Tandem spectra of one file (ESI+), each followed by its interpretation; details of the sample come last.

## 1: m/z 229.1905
TOP (above 50% of base peak) at m/z 114.0915 [C6H12NO+].
HIGH (20-50%) at m/z 142.1226 [C8H16NO+],158.1174 [C8H16NO2+].
MID (5-20%) at m/z 111.0442 [C6H7O2+],115.0949,155.0701,173.0807,229.1906 [C12H25N2O2+ precursor].
LOW (below 5%) at m/z 83.0496,84.0813,88.0761,100.0761,101.0601,112.0759,128.1071 [C7H14NO+],128.9508,129.0547,143.1261,146.9610,161.9609,179.9714,201.1595.
Interpretation: C12H25N2O2+; most likely C12H24N2O2 as [M+H]+. No structure assigned. Estimated probability 0.91. RT = 0.4 min

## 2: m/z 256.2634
TOP (above 50% of base peak) at m/z 88.0762 [C4H10NO+],102.0917 [C5H12NO+],144.1746 [C9H22N+].
MID (5-20%) at m/z 81.0712 [C6H9+],83.0861 [C6H11+],85.1026 [C6H13+],95.0869 [C7H11+],97.1017 [C7H13+],100.0761 [C5H10NO+],116.1072 [C6H14NO+],130.1228 [C7H16NO+],145.1783,175.1481,234.9986.
LOW (below 5%) at m/z 109.1016 [C8H13+],186.2242 [C12H28N+],187.1484.
Interpretation: C16H34NO+; most likely C16H33NO as [M+H]+. No structure assigned. Likely class: Fatty Acyls. Estimated probability 0.99. RT = 7.6 min.
Candidates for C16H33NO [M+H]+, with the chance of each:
0.29 Palmitamide, CCCCCCCCCCCCCCCC(N)=O
0.71 none of these

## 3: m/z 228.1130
TOP (above 50% of base peak) at m/z 228.1129 [C13H14N3O+ precursor].
MID (5-20%) at m/z 114.0916,210.1057 [C13H12N3+].
LOW (below 5%) at m/z 84.0821 [C5H10N+],106.0661 [C7H8N+],111.0452,116.0718,149.0710 [C8H9N2O+],158.1198,159.0938 [C10H11N2+],163.0291,184.0896,193.1001,194.0733 [C12H8N3+],195.0809,197.0975.
Interpretation: Tentative composition C13H14N3O+. Estimated probability 0.81. RT = 2.1 min

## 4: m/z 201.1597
TOP (above 50% of base peak) at m/z 111.0443,114.0916 [C6H12NO+],129.0547.
HIGH (20-50%) at m/z 83.0497 [C5H7O+],101.0601 [C5H9O2+],201.1597 [C10H21N2O2+ precursor].
MID (5-20%) at m/z 88.0763 [C4H10NO+],112.0772 [C6H10NO+],115.0950,116.1072 [C6H14NO+],116.1437 [C7H18N+],147.0652,149.0708,149.1092 [C9H13N2+],175.0890.
LOW (below 5%) at m/z 84.0820,84.9609,87.0453,99.0449,100.0771,106.0661,113.0612,123.0821,139.0770,155.0721,157.0877,175.0079,193.1363.
Interpretation: C10H21N2O2+; most likely C10H20N2O2 as [M+H]+. No structure assigned. Estimated probability 0.96. RT = 1.8 min

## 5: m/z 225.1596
TOP (above 50% of base peak) at m/z 114.0915 [C6H12NO+],225.1595 [C12H21N2O2+ precursor].
MID (5-20%) at m/z 84.0813 [C5H10N+],115.0949,203.0224,221.0330.
LOW (below 5%) at m/z 94.0655,96.0811,98.0968,100.0761,138.0912,141.0223,156.1022,159.0327,183.0129,185.0119,204.0258.
Interpretation: C12H21N2O2+; most likely C12H20N2O2 as [M+H]+. No structure assigned. Estimated probability 0.96. RT = 0.9 min

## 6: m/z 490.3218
TOP (above 50% of base peak) at m/z 89.0602 [C4H9O2+],103.0757 [C5H11O2+],133.0859 [C6H13O3+].
HIGH (20-50%) at m/z 147.1015 [C7H15O3+],345.0854.
MID (5-20%) at m/z 87.0454 [C4H7O2+],114.0916,123.0933,149.0729,177.1120 [C8H17O4+],276.1976,473.2944 [C21H45O11+].
LOW (below 5%) at m/z 90.0644,104.0802,107.0717,117.0926,131.0711,134.0910,148.1067,167.1191,176.0832,178.1179,191.1296,193.1000,237.1247,346.0943,447.3500,474.3069.
Interpretation: Composition C21H48NO11+; not identified further. Likely class: Organooxygen compounds. Estimated probability 1.00. RT = 2.7 min

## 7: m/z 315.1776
TOP (above 50% of base peak) at m/z 315.1773 [C14H28NaO6+ precursor].
MID (5-20%) at m/z 273.1304 [C11H22NaO6+].
LOW (below 5%) at m/z 114.0915,123.0918,149.0705,167.0815,273.0418,274.1337.
Interpretation: C14H28NaO6+; most likely C14H28O6 as [M+Na]+. No structure assigned. Likely class: Organooxygen compounds. This ion alone may not settle the call. Estimated probability 0.92. RT = 3.0 min

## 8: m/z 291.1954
TOP (above 50% of base peak) at m/z 249.1845 [C16H25O2+].
HIGH (20-50%) at m/z 250.1878,291.1949 [C18H27O3+ precursor].
LOW (below 5%) at m/z 233.1533,251.1906.
Interpretation: Composition C18H27O3+; not identified further. Estimated probability 0.99. RT = 5.9 min

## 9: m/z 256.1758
TOP (above 50% of base peak) at m/z 89.0602 [C4H9O2+],133.0859 [C6H13O3+],239.1485 [C10H23O6+].
HIGH (20-50%) at m/z 114.0916.
MID (5-20%) at m/z 90.0643,104.1086,109.0763,123.0932,123.1187 [C9H15+],142.1225,174.1509 [C9H20NO2+],177.1145 [C8H17O4+],240.1555.
LOW (below 5%) at m/z 81.0711,83.0865,84.0821,84.9608,107.0716,134.0903,149.0720,151.0979,158.1560,170.1554,195.1246,200.9211,209.7556,218.9312,234.9551.
Interpretation: Composition C10H26NO6+; not identified further. Likely class: Organooxygen compounds. Estimated probability 1.00. RT = 0.9 min

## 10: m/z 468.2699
TOP (above 50% of base peak) at m/z 114.0916 [C6H12NO+],468.2701 [C23H38N3O7+ precursor].
HIGH (20-50%) at m/z 368.1812 [C17H26N3O6+].
MID (5-20%) at m/z 83.0861 [C6H11+],115.0949,158.1175 [C8H16NO2+],324.1915 [C16H26N3O4+],369.1843,450.2599 [C23H36N3O6+].
LOW (below 5%) at m/z 84.0814,87.0442,142.1226,149.0708 [C8H9N2O+],155.0703,159.1209,176.1276,193.0970 [C10H13N2O2+],219.0778,237.0864,325.1951,347.1696,350.1717,451.2636.
Interpretation: C23H38N3O7+; most likely C23H37N3O7 as [M+H]+. No structure assigned. Likely class: Benzene and substituted derivatives. Estimated probability 0.93. RT = 3.0 min

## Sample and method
Sample origin: Homo sapiens
Instrument: Q Exactive
Preparation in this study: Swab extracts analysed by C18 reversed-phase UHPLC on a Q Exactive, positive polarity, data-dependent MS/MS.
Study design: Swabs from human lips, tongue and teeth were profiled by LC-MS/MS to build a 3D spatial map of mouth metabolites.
Material: mouth swab
Method: C18 RP-UHPLC, Q Exactive, positive mode
Project: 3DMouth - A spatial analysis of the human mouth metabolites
